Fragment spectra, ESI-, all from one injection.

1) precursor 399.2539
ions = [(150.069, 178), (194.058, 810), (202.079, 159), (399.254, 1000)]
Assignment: C25H35O4-; most likely C25H36O4 as [M-H]-. No structure assigned.
Chance of each structure for C25H36O4 [M-H]-: CC(C)=CCCC(C)=CCCC(C)=CCC1(C)C(=O)C(C)=C(O)C(C(=O)O)=C1C (0.10); COc1cc(CCC(=O)O)ccc1OCC=C(C)CCC=C(C)CCC=C(C)C (0.05); other (0.85)
Peak assignments: 150.069 = C9H10O2-•; 194.058 = C10H10O4-•; 399.254 = precursor

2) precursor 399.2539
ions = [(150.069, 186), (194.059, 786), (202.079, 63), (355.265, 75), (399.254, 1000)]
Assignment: C25H35O4-; most likely C25H36O4 as [M-H]-. No structure assigned.
Chance of each structure for C25H36O4 [M-H]-: CC(C)=CCCC(C)=CCCC(C)=CCC1(C)C(=O)C(C)=C(O)C(C(=O)O)=C1C (0.10); COc1cc(CCC(=O)O)ccc1OCC=C(C)CCC=C(C)CCC=C(C)C (0.05); other (0.85)
Peak assignments: 150.069 = C9H10O2-•; 194.059 = C10H10O4-•; 355.265 = C24H35O2- (loss of CO2); 399.254 = precursor

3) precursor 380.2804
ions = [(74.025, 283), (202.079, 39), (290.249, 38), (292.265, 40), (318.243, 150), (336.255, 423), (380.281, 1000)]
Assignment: The ion is C22H38NO4-.
Peak assignments: 74.025 = C2H4NO2-; 290.249 = C19H32NO- (loss of C3H6O3); 292.265 = C19H34NO- (loss of C3H4O3); 318.243 = C20H32NO2- (loss of C2H6O2); 336.255 = C20H34NO3- (loss of C2H4O); 380.281 = precursor

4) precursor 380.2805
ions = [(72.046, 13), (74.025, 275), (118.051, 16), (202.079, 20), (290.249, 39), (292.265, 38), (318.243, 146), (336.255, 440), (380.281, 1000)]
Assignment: The ion is C22H38NO4-.
Peak assignments: 74.025 = C2H4NO2-; 290.249 = C19H32NO- (loss of C3H6O3); 292.265 = C19H34NO- (loss of C3H4O3); 318.243 = C20H32NO2- (loss of C2H6O2); 336.255 = C20H34NO3- (loss of C2H4O); 380.281 = precursor

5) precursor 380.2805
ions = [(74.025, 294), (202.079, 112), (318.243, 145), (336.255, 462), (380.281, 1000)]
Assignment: C22H38NO4-; most likely C22H39NO4 as [M-H]-. No structure assigned. Likely class: Carboxylic acids and derivatives.
Peak assignments: 74.025 = C2H4NO2-; 318.243 = C20H32NO2- (loss of C2H6O2); 336.255 = C20H34NO3- (loss of C2H4O); 380.281 = precursor

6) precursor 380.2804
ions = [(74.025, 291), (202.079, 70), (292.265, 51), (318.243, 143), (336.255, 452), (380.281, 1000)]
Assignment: The ion is C22H38NO4-. Likely class: Carboxylic acids and derivatives.
Peak assignments: 74.025 = C2H4NO2-; 292.265 = C19H34NO- (loss of C3H4O3); 318.243 = C20H32NO2- (loss of C2H6O2); 336.255 = C20H34NO3- (loss of C2H4O); 380.281 = precursor

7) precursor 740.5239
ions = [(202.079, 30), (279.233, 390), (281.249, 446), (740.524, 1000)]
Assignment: C41H75NO8P-; most likely C41H76NO8P as [M-H]-. No structure assigned.
Peak assignments: 279.233 = C18H31O2-; 281.249 = C18H33O2-; 740.524 = precursor

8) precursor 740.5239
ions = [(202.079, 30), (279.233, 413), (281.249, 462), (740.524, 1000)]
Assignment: C41H75NO8P-; most likely C41H76NO8P as [M-H]-. No structure assigned.
Peak assignments: 279.233 = C18H31O2-; 281.249 = C18H33O2-; 740.524 = precursor

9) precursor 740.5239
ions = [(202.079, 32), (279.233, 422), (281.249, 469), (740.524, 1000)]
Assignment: C41H75NO8P-; most likely C41H76NO8P as [M-H]-. No structure assigned. Likely class: Glycerophospholipids.
Peak assignments: 279.233 = C18H31O2-; 281.249 = C18H33O2-; 740.524 = precursor

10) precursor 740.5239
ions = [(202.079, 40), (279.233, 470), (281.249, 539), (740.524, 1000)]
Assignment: C41H75NO8P-; most likely C41H76NO8P as [M-H]-. No structure assigned.
Peak assignments: 279.233 = C18H31O2-; 281.249 = C18H33O2-; 740.524 = precursor

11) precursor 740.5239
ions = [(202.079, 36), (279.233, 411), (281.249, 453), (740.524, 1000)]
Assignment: C41H75NO8P-; most likely C41H76NO8P as [M-H]-. No structure assigned.
Peak assignments: 279.233 = C18H31O2-; 281.249 = C18H33O2-; 740.524 = precursor

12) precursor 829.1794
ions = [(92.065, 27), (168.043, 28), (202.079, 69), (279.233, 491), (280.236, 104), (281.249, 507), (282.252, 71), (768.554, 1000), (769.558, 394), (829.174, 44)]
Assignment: Unknown.

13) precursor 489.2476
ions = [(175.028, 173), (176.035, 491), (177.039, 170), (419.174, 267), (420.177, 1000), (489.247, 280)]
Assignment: Unknown.

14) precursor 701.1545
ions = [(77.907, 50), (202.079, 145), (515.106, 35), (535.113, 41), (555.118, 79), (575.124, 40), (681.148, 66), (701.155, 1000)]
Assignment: Unassigned.

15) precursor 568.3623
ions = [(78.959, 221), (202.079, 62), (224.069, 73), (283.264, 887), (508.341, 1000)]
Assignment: Lipid: LPC 18:0 (C26H54NO7P, [M+HCOO]-). Branching and the place of the chain on the backbone are not determined.
Peak assignments: 78.959 = O3P-; 224.069 = C7H15NO5P-; 283.264 = C18H35O2-; 508.341 = C25H51NO7P- (loss of C2H4O2)

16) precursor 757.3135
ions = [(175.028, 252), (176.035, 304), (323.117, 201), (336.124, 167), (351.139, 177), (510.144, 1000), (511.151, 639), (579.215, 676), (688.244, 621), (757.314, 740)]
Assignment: Not annotated.

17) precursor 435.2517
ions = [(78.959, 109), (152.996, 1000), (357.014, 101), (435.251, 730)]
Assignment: Lipid LPA 18:1 (C21H41O7P, [M-H]-); chains and positions are not fixed.
Peak assignments: 78.959 = O3P-; 152.996 = C3H6O5P-; 435.251 = precursor

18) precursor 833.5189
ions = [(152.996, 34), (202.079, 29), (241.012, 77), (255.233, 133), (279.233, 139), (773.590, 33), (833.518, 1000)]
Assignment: PI 16:0_18:2, C43H79O13P, [M-H]-; phosphatidylinositol by its class-specific fragments. Chain lengths come from the fragments; sn-positions and double-bond positions are open.
Peak assignments: 152.996 = C3H6O5P-; 241.012 = C6H10O8P-; 255.233 = C16H31O2-; 279.233 = C18H31O2-; 833.518 = precursor

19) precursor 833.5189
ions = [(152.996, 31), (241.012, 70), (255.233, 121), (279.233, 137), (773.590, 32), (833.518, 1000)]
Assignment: [M-H]- of PI 16:0_18:2, C43H79O13P (rule-based lipid annotation).
Peak assignments: 152.996 = C3H6O5P-; 241.012 = C6H10O8P-; 255.233 = C16H31O2-; 279.233 = C18H31O2-; 833.518 = precursor

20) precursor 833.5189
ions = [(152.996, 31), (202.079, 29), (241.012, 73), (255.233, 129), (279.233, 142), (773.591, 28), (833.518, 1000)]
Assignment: Level 3: PI 16:0_18:2 | C43H79O13P | [M-H]-.
Peak assignments: 152.996 = C3H6O5P-; 241.012 = C6H10O8P-; 255.233 = C16H31O2-; 279.233 = C18H31O2-; 833.518 = precursor

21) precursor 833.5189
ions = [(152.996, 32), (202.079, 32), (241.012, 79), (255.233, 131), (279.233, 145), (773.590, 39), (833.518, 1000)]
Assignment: PI 16:0_18:2, C43H79O13P, [M-H]-; phosphatidylinositol by its class-specific fragments.
Peak assignments: 152.996 = C3H6O5P-; 241.012 = C6H10O8P-; 255.233 = C16H31O2-; 279.233 = C18H31O2-; 833.518 = precursor

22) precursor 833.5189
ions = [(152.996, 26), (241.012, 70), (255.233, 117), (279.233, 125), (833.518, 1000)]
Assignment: C43H78O13P-; most likely C43H79O13P as [M-H]-. No structure assigned.
Peak assignments: 152.996 = C3H6O5P-; 241.012 = C6H10O8P-; 255.233 = C16H31O2-; 279.233 = C18H31O2-; 833.518 = precursor

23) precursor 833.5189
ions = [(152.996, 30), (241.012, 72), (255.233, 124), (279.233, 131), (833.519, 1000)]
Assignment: C43H78O13P-; most likely C43H79O13P as [M-H]-. No structure assigned.
Peak assignments: 152.996 = C3H6O5P-; 241.012 = C6H10O8P-; 255.233 = C16H31O2-; 279.233 = C18H31O2-; 833.519 = precursor

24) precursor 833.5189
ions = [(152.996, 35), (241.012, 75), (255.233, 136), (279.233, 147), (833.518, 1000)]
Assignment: Lipid PI 34:2 (C43H79O13P, [M-H]-); chains and positions are not fixed.
Peak assignments: 152.996 = C3H6O5P-; 241.012 = C6H10O8P-; 255.233 = C16H31O2-; 279.233 = C18H31O2-; 833.518 = precursor

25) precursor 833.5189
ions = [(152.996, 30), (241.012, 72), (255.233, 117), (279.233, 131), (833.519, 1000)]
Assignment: C43H78O13P-; most likely C43H79O13P as [M-H]-. No structure assigned.
Peak assignments: 152.996 = C3H6O5P-; 241.012 = C6H10O8P-; 255.233 = C16H31O2-; 279.233 = C18H31O2-; 833.519 = precursor

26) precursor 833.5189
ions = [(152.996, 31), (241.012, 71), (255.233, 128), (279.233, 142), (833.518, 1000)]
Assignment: Lipid PI 34:2 (C43H79O13P, [M-H]-); chains and positions are not fixed.
Peak assignments: 152.996 = C3H6O5P-; 241.012 = C6H10O8P-; 255.233 = C16H31O2-; 279.233 = C18H31O2-; 833.518 = precursor

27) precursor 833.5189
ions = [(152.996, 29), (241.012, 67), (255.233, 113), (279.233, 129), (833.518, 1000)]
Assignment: C43H78O13P-; most likely C43H79O13P as [M-H]-. No structure assigned. Likely class: Glycerophospholipids.
Peak assignments: 152.996 = C3H6O5P-; 241.012 = C6H10O8P-; 255.233 = C16H31O2-; 279.233 = C18H31O2-; 833.518 = precursor

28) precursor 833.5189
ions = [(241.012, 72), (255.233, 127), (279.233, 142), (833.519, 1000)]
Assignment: C43H78O13P-; most likely C43H79O13P as [M-H]-. No structure assigned.
Peak assignments: 241.012 = C6H10O8P-; 255.233 = C16H31O2-; 279.233 = C18H31O2-; 833.519 = precursor

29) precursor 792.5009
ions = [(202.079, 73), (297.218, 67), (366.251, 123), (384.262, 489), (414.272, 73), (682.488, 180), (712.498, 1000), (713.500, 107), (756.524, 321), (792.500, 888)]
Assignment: Unknown.

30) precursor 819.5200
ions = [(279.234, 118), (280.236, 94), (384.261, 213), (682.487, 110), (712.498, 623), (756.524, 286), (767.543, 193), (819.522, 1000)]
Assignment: Unassigned.
